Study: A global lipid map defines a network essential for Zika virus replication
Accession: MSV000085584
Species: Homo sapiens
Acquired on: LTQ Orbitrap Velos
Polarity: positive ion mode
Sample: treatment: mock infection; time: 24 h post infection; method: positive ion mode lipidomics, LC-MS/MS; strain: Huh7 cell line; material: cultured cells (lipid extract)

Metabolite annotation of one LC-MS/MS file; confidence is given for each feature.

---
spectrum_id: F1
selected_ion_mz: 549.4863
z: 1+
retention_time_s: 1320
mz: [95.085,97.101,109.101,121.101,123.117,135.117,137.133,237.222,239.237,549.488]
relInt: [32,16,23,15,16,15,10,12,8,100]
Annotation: Composition C35H65O4+; not identified further. Class: Glycerolipids.
Peak formulas, by exact mass: 549.488 = C35H65O4+ precursor | 239.237 = C16H31O+ | 237.222 = C16H29O+ | 137.133 = C10H17+ | 135.117 = C10H15+ | 123.117 = C9H15+ | 121.101 = C9H13+ | 109.101 = C8H13+ | 97.101 = C7H13+ | 95.085 = C7H11+

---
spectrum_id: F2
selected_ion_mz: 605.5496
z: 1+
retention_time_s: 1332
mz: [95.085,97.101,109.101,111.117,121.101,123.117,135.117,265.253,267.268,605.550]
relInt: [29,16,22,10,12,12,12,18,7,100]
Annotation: Composition C39H73O4+; not identified further.
Peak formulas, by exact mass: 605.550 = C39H73O4+ precursor | 267.268 = C18H35O+ | 265.253 = C18H33O+ | 135.117 = C10H15+ | 123.117 = C9H15+ | 121.101 = C9H13+ | 111.117 = C8H15+ | 109.101 = C8H13+ | 97.101 = C7H13+ | 95.085 = C7H11+

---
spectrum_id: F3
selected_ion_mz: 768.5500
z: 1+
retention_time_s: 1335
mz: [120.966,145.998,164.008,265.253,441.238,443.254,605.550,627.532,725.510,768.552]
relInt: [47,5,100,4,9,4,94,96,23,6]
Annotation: Lipid PE 36:1 (C41H80NO8P, [M+Na]+); chains and positions are not fixed.
Peak formulas, by exact mass: 768.552 = C41H80NNaO8P+ precursor | 725.510 = C39H75NaO8P+ (C2H5N lost) | 627.532 = C39H72NaO4+ (C2H8NO4P lost) | 605.550 = C39H73O4+ (C2H7NNaO4P lost) | 441.238 = C21H39NaO6P+ | 164.008 = C2H8NNaO4P+ | 145.998 = C2H6NNaO3P+

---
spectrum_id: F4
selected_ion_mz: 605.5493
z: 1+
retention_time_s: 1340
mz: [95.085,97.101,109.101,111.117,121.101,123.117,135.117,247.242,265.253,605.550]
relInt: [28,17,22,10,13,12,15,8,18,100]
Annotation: Composition C39H73O4+; not identified further.
Peak formulas, by exact mass: 605.550 = C39H73O4+ precursor | 265.253 = C18H33O+ | 247.242 = C18H31+ | 135.117 = C10H15+ | 123.117 = C9H15+ | 121.101 = C9H13+ | 111.117 = C8H15+ | 109.101 = C8H13+ | 97.101 = C7H13+ | 95.085 = C7H11+

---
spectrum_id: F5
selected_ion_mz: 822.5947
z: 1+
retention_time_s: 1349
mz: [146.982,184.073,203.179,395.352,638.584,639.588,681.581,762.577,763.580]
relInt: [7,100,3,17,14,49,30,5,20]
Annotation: Composition C47H85NO8P+; not identified further. Class: Glycerophospholipids.
Peak formulas, by exact mass: 762.577 = C45H81NO6P+ (C2H4O2 lost) | 681.581 = C45H77O4+ (C2H8NO4P lost) | 395.352 = C25H47O3+ | 184.073 = C5H15NO4P+

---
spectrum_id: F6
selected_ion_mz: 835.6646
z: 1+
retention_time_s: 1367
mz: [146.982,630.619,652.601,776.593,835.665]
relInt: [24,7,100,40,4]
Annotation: Lipid SM 42:2;O2 (C47H93N2O6P, [M+Na]+); chains and positions are not fixed.
Peak formulas, by exact mass: 835.665 = C47H93N2NaO6P+ precursor | 776.593 = C44H84NNaO6P+ (C3H9N lost) | 630.619 = C42H80NO2+ | 146.982 = C2H5NaO4P+

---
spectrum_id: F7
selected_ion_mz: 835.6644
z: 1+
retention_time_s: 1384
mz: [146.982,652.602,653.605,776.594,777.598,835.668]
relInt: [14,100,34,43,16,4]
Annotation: Lipid SM 42:2;O2 (C47H93N2O6P, [M+Na]+); chains and positions are not fixed.
Peak formulas, by exact mass: 835.668 = C47H93N2NaO6P+ precursor | 776.594 = C44H84NNaO6P+ (C3H9N lost) | 146.982 = C2H5NaO4P+

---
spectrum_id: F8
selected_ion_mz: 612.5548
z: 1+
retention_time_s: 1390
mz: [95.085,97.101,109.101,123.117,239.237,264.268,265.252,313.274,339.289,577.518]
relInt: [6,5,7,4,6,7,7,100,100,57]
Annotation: diacylglycerol; DG 16:0_18:1; C37H70O5; [M+NH4]+. Double-bond positions are not determined.
Peak formulas, by exact mass: 577.518 = C37H69O4+ (H2O + NH3 lost) | 339.289 = C21H39O3+ | 313.274 = C19H37O3+ | 265.252 = C18H33O+ | 264.268 = C18H34N+ | 239.237 = C16H31O+ | 123.117 = C9H15+ | 109.101 = C8H13+ | 97.101 = C7H13+ | 95.085 = C7H11+

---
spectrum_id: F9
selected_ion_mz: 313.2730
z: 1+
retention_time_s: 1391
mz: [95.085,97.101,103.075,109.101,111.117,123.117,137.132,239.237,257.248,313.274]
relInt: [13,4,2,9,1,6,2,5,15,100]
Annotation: Composition C19H37O3+; not identified further.
Peak formulas, by exact mass: 313.274 = C19H37O3+ precursor | 257.248 = C16H33O2+ (C3H4O lost) | 239.237 = C16H31O+ (C3H6O2 lost) | 137.132 = C10H17+ (C9H20O3 lost) | 123.117 = C9H15+ (C10H22O3 lost) | 111.117 = C8H15+ | 109.101 = C8H13+ | 103.075 = C5H11O2+ | 97.101 = C7H13+ | 95.085 = C7H11+

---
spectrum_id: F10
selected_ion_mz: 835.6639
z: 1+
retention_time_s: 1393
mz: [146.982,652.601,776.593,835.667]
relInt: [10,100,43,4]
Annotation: Lipid SM 42:2;O2 (C47H93N2O6P, [M+Na]+); chains and positions are not fixed.
Peak formulas, by exact mass: 835.667 = C47H93N2NaO6P+ precursor | 776.593 = C44H84NNaO6P+ (C3H9N lost) | 146.982 = C2H5NaO4P+

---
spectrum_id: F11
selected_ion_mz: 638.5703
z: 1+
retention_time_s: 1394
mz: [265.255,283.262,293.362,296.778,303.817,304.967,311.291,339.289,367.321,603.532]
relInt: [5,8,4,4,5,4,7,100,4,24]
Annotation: Lipid: DG 18:1_18:1 (C39H72O5, [M+NH4]+).
Peak formulas, by exact mass: 603.532 = C39H71O4+ (H2O + NH3 lost) | 367.321 = C23H43O3+ | 339.289 = C21H39O3+

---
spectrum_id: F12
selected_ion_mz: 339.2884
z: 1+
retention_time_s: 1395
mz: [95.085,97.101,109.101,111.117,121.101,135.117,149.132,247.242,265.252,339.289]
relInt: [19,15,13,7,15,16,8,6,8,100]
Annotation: Composition C21H39O3+; not identified further.
Peak formulas, by exact mass: 339.289 = C21H39O3+ precursor | 265.252 = C18H33O+ (C3H6O2 lost) | 247.242 = C18H31+ (C3H8O3 lost) | 149.132 = C11H17+ (C10H22O3 lost) | 135.117 = C10H15+ | 121.101 = C9H13+ | 111.117 = C8H15+ | 109.101 = C8H13+ | 97.101 = C7H13+ | 95.085 = C7H11+

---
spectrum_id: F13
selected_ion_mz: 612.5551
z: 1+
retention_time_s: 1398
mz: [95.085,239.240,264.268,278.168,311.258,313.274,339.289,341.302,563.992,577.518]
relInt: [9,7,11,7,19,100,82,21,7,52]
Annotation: Lipid: DG 16:0_18:1 (C37H70O5, [M+NH4]+).
Peak formulas, by exact mass: 577.518 = C37H69O4+ (H2O + NH3 lost) | 339.289 = C21H39O3+ | 313.274 = C19H37O3+ | 311.258 = C19H35O3+ | 264.268 = C18H34N+ | 95.085 = C7H11+

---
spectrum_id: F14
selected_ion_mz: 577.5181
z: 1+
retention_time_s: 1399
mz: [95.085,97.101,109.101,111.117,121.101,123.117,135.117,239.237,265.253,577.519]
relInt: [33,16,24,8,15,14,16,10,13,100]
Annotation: Composition C37H69O4+; not identified further.
Peak formulas, by exact mass: 577.519 = C37H69O4+ precursor | 265.253 = C18H33O+ | 239.237 = C16H31O+ | 135.117 = C10H15+ | 123.117 = C9H15+ | 121.101 = C9H13+ | 111.117 = C8H15+ | 109.101 = C8H13+ | 97.101 = C7H13+ | 95.085 = C7H11+

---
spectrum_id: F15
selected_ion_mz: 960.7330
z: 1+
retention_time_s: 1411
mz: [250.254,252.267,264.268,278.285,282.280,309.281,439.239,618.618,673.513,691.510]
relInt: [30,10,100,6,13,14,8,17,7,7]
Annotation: Likely formula C53H101NO13 ([M+H]+, ion C53H102NO13+). Class: Sphingolipids.
Peak formulas, by exact mass: 618.618 = C41H80NO2+ | 282.280 = C18H36NO+ | 264.268 = C18H34N+ | 250.254 = C17H32N+

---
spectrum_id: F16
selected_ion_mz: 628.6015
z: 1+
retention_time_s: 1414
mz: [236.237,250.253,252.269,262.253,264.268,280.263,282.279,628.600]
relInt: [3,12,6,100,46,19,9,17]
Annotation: Composition C42H78NO2+; not identified further.
Peak formulas, by exact mass: 628.600 = C42H78NO2+ precursor | 282.279 = C18H36NO+ | 280.263 = C18H34NO+ | 264.268 = C18H34N+ | 262.253 = C18H32N+ | 252.269 = C17H34N+ | 250.253 = C17H32N+

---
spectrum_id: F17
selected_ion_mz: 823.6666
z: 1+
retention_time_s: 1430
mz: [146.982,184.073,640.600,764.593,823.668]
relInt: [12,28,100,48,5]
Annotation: Likely formula C46H93N2O6P ([M+Na]+, ion C46H93N2NaO6P+).
Peak formulas, by exact mass: 823.668 = C46H93N2NaO6P+ precursor | 764.593 = C43H84NNaO6P+ (C3H9N lost) | 146.982 = C2H5NaO4P+

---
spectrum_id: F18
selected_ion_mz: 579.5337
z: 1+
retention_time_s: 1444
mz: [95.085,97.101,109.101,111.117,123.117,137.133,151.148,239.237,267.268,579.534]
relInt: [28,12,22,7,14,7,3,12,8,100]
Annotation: Composition C37H71O4+; not identified further. Class: Glycerolipids.
Peak formulas, by exact mass: 579.534 = C37H71O4+ precursor | 267.268 = C18H35O+ | 239.237 = C16H31O+ | 151.148 = C11H19+ | 137.133 = C10H17+ | 123.117 = C9H15+ | 111.117 = C8H15+ | 109.101 = C8H13+ | 97.101 = C7H13+ | 95.085 = C7H11+

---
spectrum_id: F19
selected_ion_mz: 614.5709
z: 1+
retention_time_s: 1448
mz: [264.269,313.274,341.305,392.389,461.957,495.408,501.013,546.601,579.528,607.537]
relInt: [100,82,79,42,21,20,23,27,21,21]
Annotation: Composition C37H76NO5+; not identified further.
Peak formulas, by exact mass: 341.305 = C21H41O3+ | 313.274 = C19H37O3+ | 264.269 = C18H34N+

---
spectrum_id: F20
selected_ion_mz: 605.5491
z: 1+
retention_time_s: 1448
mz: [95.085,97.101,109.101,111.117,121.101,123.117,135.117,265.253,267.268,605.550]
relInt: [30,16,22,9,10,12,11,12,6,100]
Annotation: Likely formula C39H74O5 ([M+H-H2O]+, ion C39H73O4+).
Peak formulas, by exact mass: 605.550 = C39H73O4+ precursor | 267.268 = C18H35O+ | 265.253 = C18H33O+ | 135.117 = C10H15+ | 123.117 = C9H15+ | 121.101 = C9H13+ | 111.117 = C8H15+ | 109.101 = C8H13+ | 97.101 = C7H13+ | 95.085 = C7H11+

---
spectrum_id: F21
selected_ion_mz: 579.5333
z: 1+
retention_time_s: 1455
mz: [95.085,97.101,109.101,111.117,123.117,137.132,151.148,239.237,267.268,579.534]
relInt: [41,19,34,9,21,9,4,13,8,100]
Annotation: Composition C37H71O4+; not identified further.
Peak formulas, by exact mass: 579.534 = C37H71O4+ precursor | 267.268 = C18H35O+ | 239.237 = C16H31O+ | 151.148 = C11H19+ | 137.132 = C10H17+ | 123.117 = C9H15+ | 111.117 = C8H15+ | 109.101 = C8H13+ | 97.101 = C7H13+ | 95.085 = C7H11+

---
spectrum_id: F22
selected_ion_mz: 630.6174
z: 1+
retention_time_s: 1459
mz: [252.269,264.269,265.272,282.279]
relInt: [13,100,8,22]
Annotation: Composition C42H80NO2+; not identified further.
Peak formulas, by exact mass: 282.279 = C18H36NO+ | 264.269 = C18H34N+ | 252.269 = C17H34N+

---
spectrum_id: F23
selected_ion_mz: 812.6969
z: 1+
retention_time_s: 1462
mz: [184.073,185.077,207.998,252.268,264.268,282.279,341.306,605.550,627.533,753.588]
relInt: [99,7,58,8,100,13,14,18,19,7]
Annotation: Lipid: HexCer 18:1;O2/24:0 (C48H93NO8, [M+H]+).
Peak formulas, by exact mass: 605.550 = C39H73O4+ | 341.306 = C21H41O3+ | 282.279 = C18H36NO+ | 264.268 = C18H34N+ | 252.268 = C17H34N+

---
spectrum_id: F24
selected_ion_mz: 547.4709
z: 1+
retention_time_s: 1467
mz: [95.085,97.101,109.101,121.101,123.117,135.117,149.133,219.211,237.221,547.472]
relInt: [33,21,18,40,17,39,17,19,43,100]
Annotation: Likely formula C35H64O5 ([M+H-H2O]+, ion C35H63O4+).
Peak formulas, by exact mass: 547.472 = C35H63O4+ precursor | 237.221 = C16H29O+ | 219.211 = C16H27+ | 149.133 = C11H17+ | 135.117 = C10H15+ | 123.117 = C9H15+ | 121.101 = C9H13+ | 109.101 = C8H13+ | 97.101 = C7H13+ | 95.085 = C7H11+

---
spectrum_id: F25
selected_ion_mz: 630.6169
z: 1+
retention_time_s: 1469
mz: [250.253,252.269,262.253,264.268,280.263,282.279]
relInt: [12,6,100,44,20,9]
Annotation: Cer 42:2;O2, C42H81NO3, [M+H-H2O]+; ceramide by its class-specific fragments.
Peak formulas, by exact mass: 282.279 = C18H36NO+ | 280.263 = C18H34NO+ | 264.268 = C18H34N+ | 262.253 = C18H32N+ | 252.269 = C17H34N+ | 250.253 = C17H32N+

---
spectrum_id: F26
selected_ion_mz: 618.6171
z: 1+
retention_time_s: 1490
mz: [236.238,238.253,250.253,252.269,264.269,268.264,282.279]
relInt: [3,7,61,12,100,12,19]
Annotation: Lipid: Cer 41:1;O2 (C41H81NO3, [M+H-H2O]+).
Peak formulas, by exact mass: 282.279 = C18H36NO+ | 268.264 = C17H34NO+ | 264.269 = C18H34N+ | 252.269 = C17H34N+ | 250.253 = C17H32N+ | 238.253 = C16H32N+

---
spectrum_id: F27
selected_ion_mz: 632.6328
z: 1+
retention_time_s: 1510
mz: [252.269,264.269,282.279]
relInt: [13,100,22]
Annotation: Head-group and chain ions give ceramide: Cer 18:1;O2/24:0, C42H83NO3, [M+H-H2O]+.
Peak formulas, by exact mass: 282.279 = C18H36NO+ | 264.269 = C18H34N+ | 252.269 = C17H34N+

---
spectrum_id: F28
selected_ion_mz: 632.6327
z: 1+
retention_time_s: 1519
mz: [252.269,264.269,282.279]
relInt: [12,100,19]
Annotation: Fragments are those of a ceramide. Mass fits Cer 18:1;O2/24:0, C42H83NO3, as [M+H-H2O]+. Double-bond positions are not determined.
Peak formulas, by exact mass: 282.279 = C18H36NO+ | 264.269 = C18H34N+ | 252.269 = C17H34N+

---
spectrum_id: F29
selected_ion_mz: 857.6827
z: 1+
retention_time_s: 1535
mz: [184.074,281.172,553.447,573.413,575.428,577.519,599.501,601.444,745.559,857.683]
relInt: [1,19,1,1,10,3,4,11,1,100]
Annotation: Likely formula C51H94O8 ([M+Na]+, ion C51H94NaO8+). Class: Glycerolipids.
Peak formulas, by exact mass: 857.683 = C51H94NaO8+ precursor | 745.559 = C43H78NaO8+ (C8H16 lost) | 601.444 = C35H62NaO6+ | 577.519 = C37H69O4+ | 573.413 = C33H58NaO6+ | 553.447 = C33H61O6+ | 281.172 = C14H26NaO4+

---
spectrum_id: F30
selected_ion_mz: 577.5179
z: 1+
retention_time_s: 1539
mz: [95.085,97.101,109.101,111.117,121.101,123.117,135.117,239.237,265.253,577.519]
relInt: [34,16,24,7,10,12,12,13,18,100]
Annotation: Composition C37H69O4+; not identified further.
Peak formulas, by exact mass: 577.519 = C37H69O4+ precursor | 265.253 = C18H33O+ | 239.237 = C16H31O+ | 135.117 = C10H15+ | 123.117 = C9H15+ | 121.101 = C9H13+ | 111.117 = C8H15+ | 109.101 = C8H13+ | 97.101 = C7H13+ | 95.085 = C7H11+

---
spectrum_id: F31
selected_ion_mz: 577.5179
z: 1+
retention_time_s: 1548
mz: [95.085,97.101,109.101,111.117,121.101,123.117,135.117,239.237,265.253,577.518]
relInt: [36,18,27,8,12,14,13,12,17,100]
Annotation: Composition C37H69O4+; not identified further. Class: Glycerolipids.
Peak formulas, by exact mass: 577.518 = C37H69O4+ precursor | 265.253 = C18H33O+ | 239.237 = C16H31O+ | 135.117 = C10H15+ | 123.117 = C9H15+ | 121.101 = C9H13+ | 111.117 = C8H15+ | 109.101 = C8H13+ | 97.101 = C7H13+ | 95.085 = C7H11+

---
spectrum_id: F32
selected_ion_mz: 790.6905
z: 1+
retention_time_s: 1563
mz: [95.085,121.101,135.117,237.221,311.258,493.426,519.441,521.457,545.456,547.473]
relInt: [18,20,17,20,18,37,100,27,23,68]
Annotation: triacylglycerol; TG 46:3; C49H88O6; [M+NH4]+.
Peak formulas, by exact mass: 547.473 = C35H63O4+ | 545.456 = C35H61O4+ | 521.457 = C33H61O4+ | 519.441 = C33H59O4+ | 493.426 = C31H57O4+ | 311.258 = C19H35O3+ | 237.221 = C16H29O+ | 135.117 = C10H15+ | 121.101 = C9H13+ | 95.085 = C7H11+

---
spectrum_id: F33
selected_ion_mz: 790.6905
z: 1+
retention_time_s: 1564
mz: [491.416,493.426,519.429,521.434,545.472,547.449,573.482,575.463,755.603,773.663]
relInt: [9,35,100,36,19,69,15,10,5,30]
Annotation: Composition C49H92NO6+; not identified further. Class: Glycerolipids.
Peak formulas, by exact mass: 773.663 = C49H89O6+ (NH3 lost) | 519.429 = C32H57NO4+• | 493.426 = C31H57O4+

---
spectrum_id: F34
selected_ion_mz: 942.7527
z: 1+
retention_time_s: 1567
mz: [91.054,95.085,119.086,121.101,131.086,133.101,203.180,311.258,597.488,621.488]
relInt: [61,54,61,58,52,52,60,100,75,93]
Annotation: Level 3: TG 58:11 | C61H96O6 | [M+NH4]+.
Peak formulas, by exact mass: 621.488 = C41H65O4+ | 597.488 = C39H65O4+ | 311.258 = C19H35O3+ | 203.180 = C15H23+ | 133.101 = C10H13+ | 131.086 = C10H11+ | 121.101 = C9H13+ | 119.086 = C9H11+ | 95.085 = C7H11+ | 91.054 = C7H7+

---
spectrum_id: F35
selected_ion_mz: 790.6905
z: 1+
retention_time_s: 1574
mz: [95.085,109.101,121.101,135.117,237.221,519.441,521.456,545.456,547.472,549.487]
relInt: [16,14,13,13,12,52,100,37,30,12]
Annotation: triacylglycerol; TG 46:3; C49H88O6; [M+NH4]+.
Peak formulas, by exact mass: 549.487 = C35H65O4+ | 547.472 = C35H63O4+ | 545.456 = C35H61O4+ | 521.456 = C33H61O4+ | 519.441 = C33H59O4+ | 237.221 = C16H29O+ | 135.117 = C10H15+ | 121.101 = C9H13+ | 109.101 = C8H13+ | 95.085 = C7H11+

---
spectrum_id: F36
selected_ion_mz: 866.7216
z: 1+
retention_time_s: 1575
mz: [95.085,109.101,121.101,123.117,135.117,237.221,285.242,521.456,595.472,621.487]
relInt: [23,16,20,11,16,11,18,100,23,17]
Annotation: Lipid: TG 52:7 (C55H92O6, [M+NH4]+).
Peak formulas, by exact mass: 621.487 = C41H65O4+ | 595.472 = C39H63O4+ | 521.456 = C33H61O4+ | 285.242 = C17H33O3+ | 237.221 = C16H29O+ | 135.117 = C10H15+ | 123.117 = C9H15+ | 121.101 = C9H13+ | 109.101 = C8H13+ | 95.085 = C7H11+

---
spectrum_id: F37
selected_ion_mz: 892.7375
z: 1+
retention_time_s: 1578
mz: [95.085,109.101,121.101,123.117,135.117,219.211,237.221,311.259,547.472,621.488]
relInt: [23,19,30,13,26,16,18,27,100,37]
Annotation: [M+NH4]+ of TG 54:8, C57H94O6 (rule-based lipid annotation).
Peak formulas, by exact mass: 621.488 = C41H65O4+ | 547.472 = C35H63O4+ | 311.259 = C19H35O3+ | 237.221 = C16H29O+ | 219.211 = C16H27+ | 135.117 = C10H15+ | 123.117 = C9H15+ | 121.101 = C9H13+ | 109.101 = C8H13+ | 95.085 = C7H11+

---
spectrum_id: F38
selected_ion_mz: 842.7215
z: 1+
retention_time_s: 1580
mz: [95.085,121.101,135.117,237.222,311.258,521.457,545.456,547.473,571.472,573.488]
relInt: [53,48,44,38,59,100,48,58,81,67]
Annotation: Level 3: TG 50:5 | C53H92O6 | [M+NH4]+.
Peak formulas, by exact mass: 573.488 = C37H65O4+ | 571.472 = C37H63O4+ | 547.473 = C35H63O4+ | 545.456 = C35H61O4+ | 521.457 = C33H61O4+ | 311.258 = C19H35O3+ | 237.222 = C16H29O+ | 135.117 = C10H15+ | 121.101 = C9H13+ | 95.085 = C7H11+
